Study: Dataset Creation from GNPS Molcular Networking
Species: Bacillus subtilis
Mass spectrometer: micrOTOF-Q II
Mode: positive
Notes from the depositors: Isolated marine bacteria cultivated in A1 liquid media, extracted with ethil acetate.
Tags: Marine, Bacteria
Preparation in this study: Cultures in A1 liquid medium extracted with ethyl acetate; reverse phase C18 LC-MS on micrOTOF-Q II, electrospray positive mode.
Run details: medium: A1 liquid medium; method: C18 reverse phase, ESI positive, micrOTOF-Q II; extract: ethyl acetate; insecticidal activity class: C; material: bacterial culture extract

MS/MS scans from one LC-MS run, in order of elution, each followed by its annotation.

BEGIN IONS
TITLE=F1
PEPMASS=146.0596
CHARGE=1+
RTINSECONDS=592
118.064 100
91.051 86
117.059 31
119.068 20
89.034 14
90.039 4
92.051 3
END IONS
[M+H]+, C9H7NO, Oc1ccc2ncccc2c1, 6-Quinolinol [level 2] Ambiguous: Indole-4-carboxaldehyde (O=Cc1cccc2[nH]ccc12) fits too.
Peaks:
118.064 C8H8N+ (loss of CO)

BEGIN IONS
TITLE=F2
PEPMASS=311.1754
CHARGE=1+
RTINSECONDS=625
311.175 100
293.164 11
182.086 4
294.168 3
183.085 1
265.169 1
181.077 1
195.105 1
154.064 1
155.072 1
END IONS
C19H23N2O2+; most likely C19H22N2O2 as [M+H]+. No structure assigned. Confidence 0.95.
Candidates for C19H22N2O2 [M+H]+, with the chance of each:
O=C(O)CCCCCCCc1nccc2c1[nH]c1ccccc12 (in silico): 17%
9-cyclopenta[f]indazol-3-ylnonanoic acid, O=C(O)CCCCCCCCC1=NN=c2cc3c(cc21)=CC=C3: 12%
none of these: 71%
Peaks:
154.064 C11H8N+ (loss of C8H15NO2)
181.077 C12H9N2+ (loss of C7H14O2)
265.169 C18H21N2+ (loss of CH2O2)
293.164 C19H21N2O+ (loss of H2O)
311.175 precursor

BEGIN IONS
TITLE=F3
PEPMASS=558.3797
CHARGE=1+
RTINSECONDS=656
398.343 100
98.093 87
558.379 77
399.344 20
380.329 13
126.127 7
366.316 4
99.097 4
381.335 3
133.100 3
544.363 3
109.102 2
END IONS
C33H52NO6+; most likely C33H51NO6 as [M+H]+. No structure assigned. Likely class: Steroids and steroid derivatives. Confidence 0.96.
Peaks:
126.127 C8H16N+
366.316 C26H40N+ (loss of C7H12O6)
380.329 C27H42N+ (loss of C6H10O6)
398.343 C27H44NO+ (loss of C6H8O5)
558.379 precursor

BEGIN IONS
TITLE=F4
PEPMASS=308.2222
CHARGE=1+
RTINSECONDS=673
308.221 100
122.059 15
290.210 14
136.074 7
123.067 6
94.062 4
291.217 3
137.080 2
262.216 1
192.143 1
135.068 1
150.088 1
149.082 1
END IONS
C18H30NO3+; most likely C18H29NO3 as [M+H]+. No structure assigned. Confidence 0.97.
Candidates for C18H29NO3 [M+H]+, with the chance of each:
1-hydroxy-12-(5-hydroxy-6-methylpyridin-2-yl)dodecan-6-one, Cc1nc(CCCCCCC(=O)CCCCCO)ccc1O: 18%
Cc1ccc(O)c(CCCCCCCCCCCC(=O)O)n1 (in silico): 4%
none of these: 78%
Peaks:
122.059 C7H8NO+ (loss of C11H22O2)
136.074 C8H10NO+ (loss of C10H20O2)
262.216 C17H28NO+ (loss of CH2O2)
290.210 C18H28NO2+ (loss of H2O)
308.221 precursor

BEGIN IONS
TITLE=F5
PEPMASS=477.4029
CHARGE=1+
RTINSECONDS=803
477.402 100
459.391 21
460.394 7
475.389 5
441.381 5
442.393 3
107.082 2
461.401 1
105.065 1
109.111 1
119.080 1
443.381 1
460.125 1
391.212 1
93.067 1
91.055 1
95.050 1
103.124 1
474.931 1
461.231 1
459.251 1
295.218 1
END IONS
C29H53N2O3+; most likely C29H52N2O3 as [M+H]+. No structure assigned. Confidence 0.91.
Candidates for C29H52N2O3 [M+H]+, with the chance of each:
Xestospongin b, CC1CN2CCCC3CCCCCCC4CCN5CCCC(O)(CCCCCCC1OC32)C5O4: 13%
CC12OC3CCCCCCC4(O)CCCN5CCC(CCCCCCC1CCCN2CC3)OC54: 8%
none of these: 79%
Peaks:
105.065 C3H9N2O2+
107.082 C3H11N2O2+
119.080 C4H11N2O2+
441.381 C29H49N2O+ (loss of 2 H2O)
459.391 C29H51N2O2+ (loss of H2O)
477.402 precursor

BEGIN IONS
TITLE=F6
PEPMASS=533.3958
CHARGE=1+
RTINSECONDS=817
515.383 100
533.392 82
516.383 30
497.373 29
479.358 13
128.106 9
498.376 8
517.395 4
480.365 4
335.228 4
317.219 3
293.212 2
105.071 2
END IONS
C31H53N2O5+; most likely C31H52N2O5 as [M+H]+. No structure assigned. Likely class: Steroids and steroid derivatives. Confidence 0.93.
Candidates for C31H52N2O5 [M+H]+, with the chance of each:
CC(=O)NCCCCCNC(=O)CCC(C)C1CCC2C3C(=O)CC4CC(O)CCC4(C)C3CC(O)C12C (in silico): 19%
none of these: 81%
Peaks:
128.106 C7H14NO+
480.365 C28H50NO5+ (loss of C3H3N)
497.373 C31H49N2O3+ (loss of 2 H2O)
515.383 C31H51N2O4+ (loss of H2O)
533.392 precursor

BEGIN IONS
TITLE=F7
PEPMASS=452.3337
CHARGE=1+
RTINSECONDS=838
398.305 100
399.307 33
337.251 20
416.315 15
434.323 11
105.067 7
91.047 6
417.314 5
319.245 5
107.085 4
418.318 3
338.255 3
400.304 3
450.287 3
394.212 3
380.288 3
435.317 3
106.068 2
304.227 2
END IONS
C26H46NO5+; most likely C26H45NO5 as [M+H]+. No structure assigned. Likely class: Steroids and steroid derivatives. Confidence 0.96.
Peaks:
107.085 C8H11+
319.245 C17H35O5+ (loss of C9H11N)
337.251 C24H33O+ (loss of C2H13NO4)
398.305 C26H40NO2+ (loss of 3 H2O)
416.315 C26H42NO3+ (loss of 2 H2O)
434.323 C26H44NO4+ (loss of H2O)

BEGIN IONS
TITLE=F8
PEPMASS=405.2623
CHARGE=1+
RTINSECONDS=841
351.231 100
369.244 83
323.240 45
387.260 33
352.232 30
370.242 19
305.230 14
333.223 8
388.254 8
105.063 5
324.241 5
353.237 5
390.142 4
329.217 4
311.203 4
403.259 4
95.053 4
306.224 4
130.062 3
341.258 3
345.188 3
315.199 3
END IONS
C24H37O5+; most likely C24H36O5 as [M+H]+. No structure assigned. Likely class: Steroids and steroid derivatives. Confidence 0.84.
Peaks:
305.230 C16H33O5+ (loss of C8H4)
333.223 C24H29O+ (loss of H8O4)
351.231 C24H31O2+ (loss of 3 H2O)
369.244 C24H33O3+ (loss of 2 H2O)

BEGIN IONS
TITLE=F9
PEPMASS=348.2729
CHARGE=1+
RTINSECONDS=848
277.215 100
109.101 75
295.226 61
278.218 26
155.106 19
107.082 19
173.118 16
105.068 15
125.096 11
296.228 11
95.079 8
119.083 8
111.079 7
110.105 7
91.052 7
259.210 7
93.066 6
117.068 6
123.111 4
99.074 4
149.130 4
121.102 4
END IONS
C18H38NO5+; most likely C18H34O5 as [M+NH4]+. No structure assigned. Confidence 0.96.
Peaks:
109.101 C8H13+
111.079 C7H11O+
125.096 C8H13O+
155.106 C9H15O2+ (loss of C9H23NO3)
173.118 C9H17O3+ (loss of C9H21NO2)
277.215 C18H29O2+ (loss of H9NO3)
295.226 C18H31O3+ (loss of 2 H2O + NH3)

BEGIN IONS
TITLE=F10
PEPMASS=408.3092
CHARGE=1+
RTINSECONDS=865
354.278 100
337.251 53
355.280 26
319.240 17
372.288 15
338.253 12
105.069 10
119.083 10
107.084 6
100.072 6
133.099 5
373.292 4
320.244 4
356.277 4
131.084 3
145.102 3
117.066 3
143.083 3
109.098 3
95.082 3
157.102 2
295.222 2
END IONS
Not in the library, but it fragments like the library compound (CC(CCC(=O)OCCN)C1CCC2C3C(O)CC4CC(O)CCC4(C)C3CC(O)C12C) offset by -44.0262 = -C2H4O. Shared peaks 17, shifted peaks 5. Formula C24H41NO4, [M+H]+. The link is tentative.
Peaks:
105.069 C8H9+
107.084 C8H11+
131.084 C10H11+
133.099 C10H13+
157.102 C12H13+
354.278 C24H36NO+ (loss of 3 H2O)
372.288 C24H38NO2+ (loss of 2 H2O)

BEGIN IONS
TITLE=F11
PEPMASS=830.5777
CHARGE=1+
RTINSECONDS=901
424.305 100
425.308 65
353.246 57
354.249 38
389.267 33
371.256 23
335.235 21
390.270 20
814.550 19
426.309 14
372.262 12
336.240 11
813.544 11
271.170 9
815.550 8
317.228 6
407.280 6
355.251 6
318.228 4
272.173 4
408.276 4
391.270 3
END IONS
Composition C48H80NO10+; not identified further. This ion alone may not settle the call. Confidence 0.93.
Peaks:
271.170 C18H23O2+
318.228 C16H32NO5+
335.235 C24H31O+
336.240 C16H34NO6+
353.246 C24H33O2+
354.249 C16H36NO7+
371.256 C24H35O3+
389.267 C24H37O4+
424.305 C24H42NO5+
425.308 C21H45O8+
813.544 C48H77O10+ (loss of NH3)
814.550 C47H76NO10+ (loss of CH4)

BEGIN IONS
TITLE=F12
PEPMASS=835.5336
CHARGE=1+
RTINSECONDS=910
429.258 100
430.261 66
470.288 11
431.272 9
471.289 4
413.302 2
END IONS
Composition C48H76NaO10+; not identified further. Likely class: Steroids and steroid derivatives. Confidence 0.97.

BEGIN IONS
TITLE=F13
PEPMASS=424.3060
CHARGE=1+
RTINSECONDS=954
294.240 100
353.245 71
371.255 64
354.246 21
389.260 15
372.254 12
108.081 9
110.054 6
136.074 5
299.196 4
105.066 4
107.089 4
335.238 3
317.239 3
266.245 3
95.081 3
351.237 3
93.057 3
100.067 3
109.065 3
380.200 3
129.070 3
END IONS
Composition C24H42NO5+; not identified further. Likely class: Steroids and steroid derivatives. Confidence 1.00.
Peaks:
294.240 C18H32NO2+ (loss of C6H10O3)
353.245 C24H33O2+ (loss of H9NO3)
371.255 C24H35O3+ (loss of 2 H2O + NH3)
372.254 C23H34NO3+ (loss of CH8O2)

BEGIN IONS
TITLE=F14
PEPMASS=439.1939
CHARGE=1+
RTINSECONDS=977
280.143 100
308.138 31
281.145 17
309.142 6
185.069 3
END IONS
C23H27N4O5+; most likely C23H26N4O5 as [M+H]+. No structure assigned. Likely class: Carboxylic acids and derivatives. Confidence 0.93.
Peaks:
280.143 C17H18N3O+ (loss of C6H9NO4)
308.138 C18H18N3O2+ (loss of C5H9NO3)

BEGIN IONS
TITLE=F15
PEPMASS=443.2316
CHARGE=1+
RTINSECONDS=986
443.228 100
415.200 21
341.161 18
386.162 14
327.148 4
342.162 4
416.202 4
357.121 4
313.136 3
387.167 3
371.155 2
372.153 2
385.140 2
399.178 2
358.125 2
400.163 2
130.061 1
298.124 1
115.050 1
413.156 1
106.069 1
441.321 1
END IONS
Formula C28H30N2O3, ion [M+H]+. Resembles Rhodamine 6g (CCN=c1cc2oc3cc(NCC)c(C)cc3c(-c3ccccc3C(=O)OCC)c-2cc1C) but not peak for peak; possibly an isomer. Class: Organoheterocyclic compounds / Benzopyrans.
Peaks:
327.148 C22H19N2O+ (loss of C6H12O2)
341.161 C23H21N2O+ (loss of C5H10O2)
357.121 C22H17N2O3+ (loss of C6H14)
415.200 C26H27N2O3+ (loss of C2H4)
443.228 precursor

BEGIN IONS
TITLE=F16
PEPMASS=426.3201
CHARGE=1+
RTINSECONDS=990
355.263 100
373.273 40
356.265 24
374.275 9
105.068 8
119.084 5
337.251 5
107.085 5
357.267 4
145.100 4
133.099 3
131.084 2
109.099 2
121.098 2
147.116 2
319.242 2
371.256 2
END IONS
Formula C24H40O5, ion [M+NH4]+. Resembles cholic acid (CC(CCC(=O)O)C1CCC2C3C(O)CC4CC(O)CCC4(C)C3CC(O)C12C) but not peak for peak; possibly an isomer. (Lipids and lipid-like molecules / Steroids and steroid derivatives).
Peaks:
105.068 C8H9+
107.085 C8H11+
119.084 C9H11+
131.084 C10H11+
133.099 C10H13+
145.100 C11H13+
147.116 C11H15+
337.251 C24H33O+ (loss of H11NO4)
355.263 C24H35O2+ (loss of H9NO3)
373.273 C24H37O3+ (loss of 2 H2O + NH3)

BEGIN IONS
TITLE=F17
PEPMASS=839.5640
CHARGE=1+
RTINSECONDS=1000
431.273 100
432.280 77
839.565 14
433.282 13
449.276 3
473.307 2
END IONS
Composition C48H80NaO10+; not identified further. Confidence 0.99.
Candidates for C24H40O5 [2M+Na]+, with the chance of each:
cholic acid, CC(CCC(=O)O)C1CCC2C3C(O)CC4CC(O)CCC4(C)C3CC(O)C12C: 18%
CCCCCCCCCCCC1CC(O)CC2(CCC3(C=CC(=O)CC3O)O2)O1: 6%
CC(C(=O)OCCO)C1CCC2C3C(O)CC4CC(O)CCC4(C)C3CCC12C: 6%
Muricholic acid, CC(CCC(=O)O)C1CCC2C3C(O)C(O)C4CC(O)CCC4(C)C3CCC12C: 4%
none of these: 66%

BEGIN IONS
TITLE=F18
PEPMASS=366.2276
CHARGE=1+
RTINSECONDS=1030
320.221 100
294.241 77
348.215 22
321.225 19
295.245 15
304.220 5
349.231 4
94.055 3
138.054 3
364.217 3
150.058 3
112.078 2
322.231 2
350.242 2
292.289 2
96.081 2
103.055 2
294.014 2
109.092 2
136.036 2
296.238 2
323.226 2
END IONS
C20H32NO5+; most likely C20H31NO5 as [M+H]+. No structure assigned. Confidence 0.72.
Peaks:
294.241 C18H32NO2+ (loss of C2O3)
320.221 C19H30NO3+ (loss of CH2O2)
348.215 C20H30NO4+ (loss of H2O)

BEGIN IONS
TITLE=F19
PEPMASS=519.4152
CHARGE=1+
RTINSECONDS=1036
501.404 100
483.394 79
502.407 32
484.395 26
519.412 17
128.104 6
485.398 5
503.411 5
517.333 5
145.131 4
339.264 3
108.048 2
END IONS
C31H55N2O4+; most likely C31H54N2O4 as [M+H]+. No structure assigned. Likely class: Steroids and steroid derivatives. Confidence 0.97.
Candidates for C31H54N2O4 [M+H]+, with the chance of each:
CC(=O)NCCCCCNC(=O)CCC(C)C1CCC2C3CCC4CC(O)CCC4(C)C3CC(O)C12C (in silico): 16%
none of these: 84%
Peaks:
483.394 C31H51N2O2+ (loss of 2 H2O)
501.404 C31H53N2O3+ (loss of H2O)
519.412 precursor

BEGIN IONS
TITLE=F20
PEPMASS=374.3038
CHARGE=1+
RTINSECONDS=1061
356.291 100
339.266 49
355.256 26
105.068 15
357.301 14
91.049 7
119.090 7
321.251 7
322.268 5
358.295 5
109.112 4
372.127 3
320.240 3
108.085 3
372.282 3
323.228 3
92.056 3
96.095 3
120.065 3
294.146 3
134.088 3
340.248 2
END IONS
Composition C24H40NO2+; not identified further. Likely class: Steroids and steroid derivatives. Confidence 0.99.
Candidates, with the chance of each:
CC(CCC(N)=O)C1CCC2C3CC=C4CC(O)CCC4(C)C3CCC12C as [M+H]+: 47%
CC(CCC(N)=O)C1CCC2C3CCC4CC(O)CCC4(C)C3CC(O)C12C as [M+H-H2O]+: 12%
none of these: 41%
Peaks:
339.266 C24H35O+ (loss of H2O + NH3)
356.291 C24H38NO+ (loss of H2O)

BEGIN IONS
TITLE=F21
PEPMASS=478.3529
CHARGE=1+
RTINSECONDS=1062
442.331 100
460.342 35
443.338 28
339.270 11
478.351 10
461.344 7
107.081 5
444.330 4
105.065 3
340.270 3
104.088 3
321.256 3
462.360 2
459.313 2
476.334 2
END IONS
C28H48NO5+; most likely C28H47NO5 as [M+H]+. No structure assigned. Likely class: Steroids and steroid derivatives. Confidence 0.93.
Peaks:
442.331 C28H44NO3+ (loss of 2 H2O)
460.342 C28H46NO4+ (loss of H2O)
478.351 precursor

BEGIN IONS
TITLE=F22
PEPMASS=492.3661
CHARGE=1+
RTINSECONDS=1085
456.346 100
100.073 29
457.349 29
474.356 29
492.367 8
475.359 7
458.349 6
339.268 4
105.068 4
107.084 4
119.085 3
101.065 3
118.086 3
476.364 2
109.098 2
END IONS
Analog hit: Lys-DCA | CC(CCC(=O)NC(CCCCN)C(=O)O)C1CCC2C3CCC4CC(O)CCC4(C)C3CC(O)C12C | [M+H]+ | delta -29.0265 | -CH3N. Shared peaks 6, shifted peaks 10. Ion C29H50NO5+, neutral C29H49NO5. The formula is firmer than the structure.
Peaks:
107.084 C8H11+
118.086 C5H12NO2+
119.085 C9H11+
456.346 C29H46NO3+ (loss of 2 H2O)
474.356 C29H48NO4+ (loss of H2O)
492.367 precursor

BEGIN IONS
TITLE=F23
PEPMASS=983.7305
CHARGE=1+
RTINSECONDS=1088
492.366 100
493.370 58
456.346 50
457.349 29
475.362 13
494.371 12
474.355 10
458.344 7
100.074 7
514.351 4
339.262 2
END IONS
Composition C58H99N2O10+; not identified further. Likely class: Steroids and steroid derivatives. Confidence 0.99.
Peaks:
100.074 C5H10NO+
456.346 C29H46NO3+
474.355 C29H48NO4+
492.366 C29H50NO5+

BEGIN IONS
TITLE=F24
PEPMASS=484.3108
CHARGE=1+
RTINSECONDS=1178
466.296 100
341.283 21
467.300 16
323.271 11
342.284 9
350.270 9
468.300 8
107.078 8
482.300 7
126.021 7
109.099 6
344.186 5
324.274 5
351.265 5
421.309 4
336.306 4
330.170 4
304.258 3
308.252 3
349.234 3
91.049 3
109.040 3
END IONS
[M+H]+ of C26H45NO5S. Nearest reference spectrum Taurolithocholic acid, C1CC2CC(O)CCC2(C)C2CCC3(C)C(C(C)CCC(O)=NCCS(=O)(=O)O)CCC3C12; the fit is partial, so an isomer is as likely. Belongs to Lipids and lipid-like molecules / Steroids and steroid derivatives.
Peaks:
126.021 C2H8NO3S+
323.271 C24H35+ (loss of C2H11NO5S)
466.296 C26H44NO4S+ (loss of H2O)

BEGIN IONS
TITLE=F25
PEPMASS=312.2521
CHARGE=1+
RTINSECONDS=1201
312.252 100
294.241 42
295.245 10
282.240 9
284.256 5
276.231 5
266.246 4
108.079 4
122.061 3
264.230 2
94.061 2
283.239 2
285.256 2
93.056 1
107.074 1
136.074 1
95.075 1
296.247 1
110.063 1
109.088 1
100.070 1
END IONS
Tentative composition C18H34NO3+. Confidence 0.61.
Peaks:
108.079 C7H10N+
122.061 C7H8NO+ (loss of C11H26O2)
264.230 C17H30NO+ (loss of CH4O2)
266.246 C17H32NO+ (loss of CH2O2)
276.231 C18H30NO+ (loss of 2 H2O)
282.240 C17H32NO2+ (loss of CH2O)
284.256 C17H34NO2+ (loss of CO)
294.241 C18H32NO2+ (loss of H2O)
312.252 precursor
